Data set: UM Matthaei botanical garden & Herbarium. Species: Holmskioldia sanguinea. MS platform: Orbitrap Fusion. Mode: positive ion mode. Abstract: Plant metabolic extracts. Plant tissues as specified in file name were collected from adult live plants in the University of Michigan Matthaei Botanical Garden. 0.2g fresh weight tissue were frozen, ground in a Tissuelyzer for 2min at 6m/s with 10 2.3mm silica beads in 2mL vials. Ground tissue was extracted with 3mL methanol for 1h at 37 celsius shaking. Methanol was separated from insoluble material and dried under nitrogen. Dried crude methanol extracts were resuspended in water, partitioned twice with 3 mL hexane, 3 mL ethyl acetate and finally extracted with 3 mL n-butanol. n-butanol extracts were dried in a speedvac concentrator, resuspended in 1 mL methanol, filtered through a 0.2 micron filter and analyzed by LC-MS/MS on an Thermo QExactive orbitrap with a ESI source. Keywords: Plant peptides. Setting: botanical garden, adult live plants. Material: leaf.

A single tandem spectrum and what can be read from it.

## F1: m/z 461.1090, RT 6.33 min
[285.076, 100.0] = C16H13O5+ loss of C6H8O6 | [389.251, 18.9]

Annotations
F1 (461.1090): The ion is C22H21O11+.
